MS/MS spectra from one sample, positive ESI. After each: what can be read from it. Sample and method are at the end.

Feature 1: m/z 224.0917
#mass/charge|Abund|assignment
86.0596|21|
95.0487|125|C6H7O+
119.0487|30|
122.0597|23|
123.0436|999|C7H7O2+
144.0439|31|
147.0438|75|C9H7O2+ (loss of C2H7NO2)
162.0548|181|C9H8NO2+ (loss of C2H6O2)
165.0545|30|
-> C11H14NO4+; most likely C11H13NO4 as [M+H]+. No structure assigned. Eluted at 113 s.

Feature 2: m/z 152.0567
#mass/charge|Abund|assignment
80.0241|19|
82.0396|41|
107.0349|65|
108.0803|32|
109.0506|83|C4H5N4+ (loss of HNCO)
110.0346|736|C4H4N3O+ (loss of CH2N2)
128.0453|478|
134.0459|100|C5H4N5+ (loss of H2O)
135.0300|788|C5H3N4O+ (loss of NH3)
136.0140|33|
152.0567|999|precursor
-> Neutral formula C5H5N5O ([M+H]+); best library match guanine, SMILES N=c1nc(O)c2nc[nH]c2[nH]1. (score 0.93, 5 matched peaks). Eluted at 162 s.

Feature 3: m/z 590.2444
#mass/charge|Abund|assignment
120.0804|988|C8H10N+
131.0488|34|
131.0700|120|C6H11O3+
149.0594|40|C9H9O2+
166.0861|999|C9H12NO2+
-> The ion is C26H40NO14+. Eluted at 128 s.

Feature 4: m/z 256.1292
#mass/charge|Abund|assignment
83.0601|103|C4H7N2+
86.0597|68|C4H8NO+
97.0757|43|C5H9N2+
109.0394|20|
109.0757|117|C6H9N2+
114.0547|257|C5H8NO2+
124.0393|26|
127.0500|218|C5H7N2O2+
127.0864|103|C6H11N2O+
150.0661|30|
153.0658|87|C7H9N2O2+
155.0815|999|C7H11N2O2+
164.0821|22|
179.0452|44|C8H7N2O3+ (loss of C3H11NO)
196.0720|106|
210.0878|61|
-> The ion is C11H18N3O4+. Class: Carboxylic acids and derivatives. Eluted at 112 s.

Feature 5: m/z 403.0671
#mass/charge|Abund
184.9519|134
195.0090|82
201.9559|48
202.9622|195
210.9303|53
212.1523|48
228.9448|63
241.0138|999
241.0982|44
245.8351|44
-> No annotation. Eluted at 172 s.

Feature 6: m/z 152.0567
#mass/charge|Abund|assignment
80.0238|31|
82.0396|36|
93.0571|22|
95.0489|19|
96.0521|67|
106.0650|20|
107.0349|48|
107.0484|24|
108.0806|42|
109.0505|91|C4H5N4+ (loss of HNCO)
110.0345|667|C4H4N3O+ (loss of CH2N2)
124.0488|17|
128.0452|487|
134.0460|95|C5H4N5+ (loss of H2O)
134.0586|22|
135.0299|519|C5H3N4O+ (loss of NH3)
136.0138|34|
152.0565|999|precursor
-> C5H5N5O, seen as [M+H]+. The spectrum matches guanine, N=c1nc(O)c2nc[nH]c2[nH]1 (MSI level 2). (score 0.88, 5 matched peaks). Eluted at 113 s.

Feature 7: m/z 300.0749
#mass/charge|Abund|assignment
85.0644|146|C5H9O+
86.0960|325|C5H12N+
90.0545|701|C3H8NO2+
95.0487|206|C6H7O+
98.0232|347|C4H4NO2+
100.0388|60|C4H6NO2+
112.0752|79|C6H10NO+
113.0592|79|C6H9O2+
116.0337|352|C4H6NO3+
124.0752|999|C7H10NO+
142.0858|510|C7H12NO2+
156.1015|63|C8H14NO2+
160.0964|124|C7H14NO3+
166.0858|90|
184.0965|528|
199.0708|103|
202.1070|371|C9H16NO4+ (loss of H2O4S)
220.1176|94|C9H18NO5+ (loss of SO3)
-> C9H18NO8S+; most likely C9H17NO8S as [M+H]+. No structure assigned. Class: Carboxylic acids and derivatives. Eluted at 112 s.
Candidates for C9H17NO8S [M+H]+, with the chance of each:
- CC(C)(COS(=O)(=O)O)C(O)C(=O)NCCC(=O)O (in silico) (14%)
- CC(C)(CO)C(OS(=O)(=O)O)C(=O)NCCC(=O)O (in silico) (4%)
- CC(C)(CO)C(O)C(=O)NCCC(=O)OS(=O)(=O)O (3%)
- none of these (79%)

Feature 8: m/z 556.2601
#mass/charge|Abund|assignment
85.0280|24|
86.0960|573|C5H12N+
113.0593|24|
131.0698|229|C6H11O3+
132.1015|999|C6H14NO2+
136.0614|24|
145.0492|42|C6H9O4+
-> Ion formula probably C23H42NO14+. Eluted at 112 s.

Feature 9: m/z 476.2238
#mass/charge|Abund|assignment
86.0963|59|C5H12N+
116.0701|133|C5H10NO2+
129.1021|26|
132.1017|76|C6H14NO2+
153.1019|44|C8H13N2O+
155.0815|82|C7H11N2O2+
165.0550|30|
169.0967|83|C8H13N2O2+
171.1126|584|C8H15N2O2+
197.0919|73|C9H13N2O3+
199.1075|415|C9H15N2O3+
205.0986|34|
213.1233|999|C10H17N2O3+
253.1187|30|
314.1713|113|C16H26O6+•
-> C20H34N3O10+; most likely C20H33N3O10 as [M+H]+. No structure assigned. Eluted at 163 s.
Candidates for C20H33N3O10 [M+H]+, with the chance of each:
- CC(OC1OC(CO)C(O)C(O)C1O)C(N)C(=O)N1CCCC1C(=O)N1CCCC1C(=O)O (in silico) (16%)
- none of these (84%)

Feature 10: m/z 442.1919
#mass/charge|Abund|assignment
85.0280|141|C4H5O2+
95.0487|32|
97.0280|47|C5H5O2+
113.0592|156|C6H9O2+
115.0384|23|
127.0385|85|C6H7O3+
131.0699|999|C6H11O3+
145.0491|125|C6H9O4+
-> C17H32NO12+; most likely C17H28O12 as [M+NH4]+. No structure assigned. Eluted at 121 s.

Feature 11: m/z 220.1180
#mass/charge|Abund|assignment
84.0439|38|
85.0280|44|
85.0643|195|C5H9O+
86.0961|37|
90.0545|999|C3H8NO2+
95.0486|147|C6H7O+
96.0803|55|
98.0231|279|C4H4NO2+
103.0748|67|
113.0592|90|
116.0336|243|C4H6NO3+
124.0751|619|C7H10NO+ (loss of C2H8O4)
128.0158|36|
142.0857|215|C7H12NO2+ (loss of C2H6O3)
174.0910|144|
184.0964|92|C9H14NO3+ (loss of 2 H2O)
202.0162|50|
202.1067|89|C9H16NO4+ (loss of H2O)
-> C9H17NO5, [M+H]+: pantothenic acid or an isomer (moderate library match). CC(C)(CO)C(O)C(=O)NCCC(=O)O. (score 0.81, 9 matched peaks). Eluted at 114 s.

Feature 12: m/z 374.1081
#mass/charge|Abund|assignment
85.0279|57|C4H5O2+
86.0959|20|
106.0282|163|C6H4NO+
113.0227|45|C5H5O3+
124.0388|846|C6H6NO2+
131.0333|35|
141.0177|161|C6H5O4+
180.0651|185|C9H10NO3+
198.0757|999|C9H12NO4+
-> The ion is C15H20NO10+. Class: Organooxygen compounds. Eluted at 112 s.

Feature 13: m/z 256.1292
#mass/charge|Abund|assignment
82.0647|208|C5H8N+
83.0601|79|C4H7N2+
93.9668|49|
109.0755|799|C6H9N2+
114.0546|137|C5H8NO2+
124.0389|543|C6H6NO2+
126.0547|57|C6H8NO2+
127.0497|142|C5H7N2O2+
153.0654|999|C7H9N2O2+
155.0811|744|C7H11N2O2+
169.0598|80|C7H9N2O3+ (loss of C4H9NO)
179.0445|85|C8H7N2O3+ (loss of C3H11NO)
180.0779|56|
197.0543|56|C8H9N2O4+ (loss of C3H9N)
210.0880|57|
212.1392|146|C10H18N3O2+ (loss of CO2)
-> Ion formula probably C11H18N3O4+. Eluted at 164 s.

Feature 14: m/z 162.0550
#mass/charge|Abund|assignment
89.0382|98|C7H5+ (loss of C2H3NO2)
106.0647|186|C7H8N+ (loss of C2O2)
107.0487|179|C7H7O+ (loss of C2HNO)
116.0491|297|C8H6N+ (loss of CH2O2)
117.0568|36|
133.0518|41|
134.0597|411|C8H8NO+ (loss of CO)
144.0441|999|C9H6NO+ (loss of H2O)
162.0547|563|precursor
-> C9H8NO2+; most likely C9H7NO2 as [M+H]+. No structure assigned. Eluted at 169 s.
Candidates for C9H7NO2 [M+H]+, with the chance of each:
- Quinoline-4,8-diol, Oc1ccnc2c(O)cccc12 (6%)
- quinoline-2,6-diol, Oc1ccc2nc(O)ccc2c1 (5%)
- 1,5-isoquinolinediol, O=c1[nH]ccc2c(O)cccc12 (4%)
- 4,6-Dihydroxyquinoline, O=c1cc[nH]c2ccc(O)cc12 (4%)
- none of these (81%)

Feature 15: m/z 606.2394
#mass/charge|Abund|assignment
119.0486|24|
121.0643|25|
123.0435|186|C7H7O2+
131.0697|49|C6H11O3+
136.0752|330|C8H10NO+
147.0436|47|C9H7O2+
165.0542|999|C9H9O3+
182.0807|458|C9H12NO3+
-> Ion formula probably C26H40NO15+. Eluted at 113 s.

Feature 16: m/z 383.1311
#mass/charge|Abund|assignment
136.0614|353|C5H6N5+
148.0625|21|
162.0768|23|
188.0564|54|C8H6N5O+
192.0508|89|C7H6N5O2+
205.0829|112|C8H9N6O+
206.0662|26|
234.0617|543|C9H8N5O3+
251.0881|999|C9H11N6O3+
251.1194|22|
-> C14H19N6O7+; most likely C14H18N6O7 as [M+H]+. No structure assigned. Eluted at 172 s.
Candidates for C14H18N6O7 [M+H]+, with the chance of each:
- NC(=O)CC(Nc1ncnc2c1ncn2C1OC(CO)C(O)C1O)C(=O)O (in silico) (20%)
- NC(CC(=O)O)C(=O)Nc1ncnc2c1ncn2C1OC(CO)C(O)C1O (5%)
- none of these (75%)

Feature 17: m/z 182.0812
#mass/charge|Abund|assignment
91.0538|811|C7H7+ benzyl/tropylium
95.0487|487|C6H7O+ from *c1ccc(O)cc1
103.0538|41|C8H7+ (loss of CH5NO3)
107.0487|47|
109.0643|41|
118.0646|53|C8H8N+ (loss of CH2O2 + H2O)
119.0487|979|C8H7O+ (loss of CH5NO2)
123.0436|999|C7H7O2+ (loss of C2H5NO)
136.0753|931|C8H10NO+ tyrosine immonium
147.0437|120|C9H7O2+ (loss of H2O + NH3)
-> Level 2: Tyrosine | C9H11NO3 | [M+H]+ | C(N)(Cc1ccc(O)cc1)C(=O)O. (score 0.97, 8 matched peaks). Eluted at 162 s.

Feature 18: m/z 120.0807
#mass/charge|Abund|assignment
91.0538|153|C7H7+ (loss of CH3N)
93.0695|69|C7H9+ (loss of HCN)
95.0487|320|
102.0458|23|
103.0537|999|C8H7+ (loss of NH3)
105.0442|91|
120.0803|240|precursor
-> The ion is C8H10N+. Possibly formed in the source. Eluted at 126 s.

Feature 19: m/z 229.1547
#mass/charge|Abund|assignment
114.0545|100|C5H8NO2+
114.0909|42|C6H12NO+
116.0701|22|
124.0752|97|C7H10NO+
126.0909|21|
142.0859|999|C7H12NO2+ (loss of C4H9NO)
170.0809|32|
229.1547|872|precursor
-> The ion is C11H21N2O3+. Eluted at 162 s.
Candidates, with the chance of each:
- Tmap, CC(C(=O)N1CCCC1C(=O)[O-])[N+](C)(C)C as [M]+ (56%)
- C[N+](C)(C)CCC(=O)N1CCCC1C(=O)O as [M]+ (in silico) (3%)
- none of these (41%)

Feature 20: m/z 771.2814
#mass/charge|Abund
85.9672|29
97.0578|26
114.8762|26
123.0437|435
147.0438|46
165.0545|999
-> Unknown. Eluted at 166 s.

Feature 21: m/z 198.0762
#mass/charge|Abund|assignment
95.0487|295|C6H7O+
110.0356|46|
121.0270|61|
125.0228|335|C6H5O3+ (loss of C3H7NO)
140.0463|999|C7H8O3+•
153.0548|41|C8H9O3+ (loss of CH3NO)
154.0805|33|
154.1772|39|
168.0516|40|
-> The ion is C9H12NO4+. Class: Phenols. Eluted at 132 s.

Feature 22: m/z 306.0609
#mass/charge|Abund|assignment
144.0800|54|C10H10N+
150.0546|109|C8H8NO2+
159.0916|42|
160.0752|111|C10H10NO+
162.0906|55|
172.0753|107|C11H10NO+
173.0831|43|
174.0909|999|C11H12NO+
188.0701|88|C11H10NO2+
190.0857|476|C11H12NO2+
200.0703|148|C12H10NO2+
204.0653|46|C11H10NO3+
216.0651|434|C12H10NO3+ (loss of C2H2O4)
218.0808|605|C12H12NO3+ (loss of C2O4)
234.0758|191|C12H12NO4+ (loss of C2O3)
262.0392|47|
262.0707|978|C13H12NO5+ (loss of CO2)
306.0614|119|precursor
-> C14H12NO7+ fits the precursor and fragments; [M+H]+ of C14H11NO7. Structure not assigned. Eluted at 125 s.

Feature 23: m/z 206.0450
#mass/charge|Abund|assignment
85.0518|22|
98.0233|27|
106.0647|37|
107.0487|42|C7H7O+ (loss of C3HNO3)
116.0161|137|
116.0491|105|C8H6N+ (loss of C2H2O4)
132.0442|40|
134.0598|129|C8H8NO+ (loss of C2O3)
142.0317|20|
144.0109|22|
144.0442|596|C9H6NO+ (loss of CH2O3)
160.0416|20|
162.0548|999|C9H8NO2+ (loss of CO2)
178.0499|80|C9H8NO3+ (loss of CO)
-> C10H8NO4+; most likely C10H7NO4 as [M+H]+. No structure assigned. Eluted at 121 s.

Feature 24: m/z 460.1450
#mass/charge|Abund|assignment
81.0694|96|C6H9+
85.0277|48|C4H5O2+
93.0691|124|C7H9+
109.0643|316|C7H9O+
119.0490|100|C8H7O+
137.0591|999|C8H9O2+
147.0436|195|C9H7O2+
165.0541|462|C9H9O3+
187.0715|58|
225.8498|46|
281.0732|62|
-> Precursor ion composition C19H26NO12+; no structure assigned. Eluted at 132 s.

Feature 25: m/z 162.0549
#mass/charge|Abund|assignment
89.0382|101|C7H5+ (loss of C2H3NO2)
91.0539|23|
106.0648|122|C7H8N+ (loss of C2O2)
107.0488|150|C7H7O+ (loss of C2HNO)
116.0492|301|C8H6N+ (loss of CH2O2)
117.0570|30|
133.0518|36|
134.0598|303|C8H8NO+ (loss of CO)
144.0442|999|C9H6NO+ (loss of H2O)
162.0549|577|precursor
-> The ion is C9H8NO2+. Eluted at 121 s.

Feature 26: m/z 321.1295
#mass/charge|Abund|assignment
88.0391|45|C3H6NO2+
100.0211|118|
102.0545|245|C4H8NO2+
114.0543|103|C5H8NO2+
130.0494|533|C5H8NO3+
140.0706|61|C7H10NO2+
142.0860|83|C7H12NO2+
146.0262|49|
146.0807|138|C6H12NO3+
158.0808|230|C7H12NO3+
160.0961|69|C7H14NO3+
169.0965|70|C8H13N2O2+
172.0973|46|
186.0757|999|C8H12NO4+
200.0772|52|
202.0706|88|C8H12NO5+
204.0860|221|C8H14NO5+
229.0641|46|
-> C12H21N2O8+; most likely C12H20N2O8 as [M+H]+. No structure assigned. Eluted at 120 s.
Candidates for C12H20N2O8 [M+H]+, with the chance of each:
- 3-epi-3-hydroxy-2'-deoxymugineic acid, O=C(O)C(O)CCNC(CCN1CC(O)C1C(=O)O)C(=O)O (14%)
- none of these (86%)

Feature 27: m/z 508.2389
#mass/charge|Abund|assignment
86.0960|787|
132.1014|999|
137.0592|169|C8H9O2+
147.0435|104|C9H7O2+
179.0700|148|C10H11O3+
362.1128|30|
-> Precursor ion composition C22H38NO12+; no structure assigned. Eluted at 164 s.

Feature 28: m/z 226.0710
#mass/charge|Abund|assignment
108.0801|133|C7H10N+
110.0594|160|C6H8NO+
111.0070|75|C5H3O3+
122.0593|97|C7H8NO+
134.0594|146|C8H8NO+ (loss of C2H4O4)
136.0751|945|C8H10NO+ (loss of C2H2O4)
139.0019|151|
140.0700|155|C7H10NO2+ (loss of C3H2O3)
152.0700|999|C8H10NO2+ (loss of C2H2O3)
154.0856|170|C8H12NO2+ (loss of C2O3)
162.0543|114|C9H8NO2+ (loss of CH2O2 + H2O)
164.0702|45|C9H10NO2+ (loss of CH2O3)
180.0649|674|C9H10NO3+ (loss of CH2O2)
182.0807|255|C9H12NO3+ (loss of CO2)
208.0601|69|C10H10NO4+ (loss of H2O)
226.0707|32|precursor
-> C10H12NO5+; most likely C10H11NO5 as [M+H]+. No structure assigned. Eluted at 126 s.

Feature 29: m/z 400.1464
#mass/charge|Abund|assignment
136.0615|999|C5H6N5+
178.0721|65|C7H8N5O+
208.0827|45|C8H10N5O2+
232.0827|96|C10H10N5O2+
250.0933|105|C10H12N5O3+
268.1038|791|C10H14N5O4+
-> C15H22N5O8+; most likely C15H21N5O8 as [M+H]+. No structure assigned. Eluted at 112 s.
Candidates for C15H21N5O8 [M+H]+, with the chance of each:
- OCC1OC(Nc2ncnc3c2ncn3C2OC(CO)C(O)C2O)C(O)C1O (8%)
- Nc1ncnc2c1ncn2C1OC(COC2OC(CO)C(O)C2O)C(O)C1O (4%)
- none of these (88%)

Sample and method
Sample origin: Sorghum bicolor
MS platform: Orbitrap Fusion
Study design: Sorghum root metabolomics in response to colonization by arbuscular mycorrhizal fungi. Two sorghum accessions were inoculated with different mycorrhizal species or a mixture, and compared with non-inoculated roots.
Material: root
Strain: accession PI56
Method: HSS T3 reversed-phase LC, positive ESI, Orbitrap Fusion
Dataset: Sorghum Root Metabolomics
Keywords: Sorghum, root, plant
MassIVE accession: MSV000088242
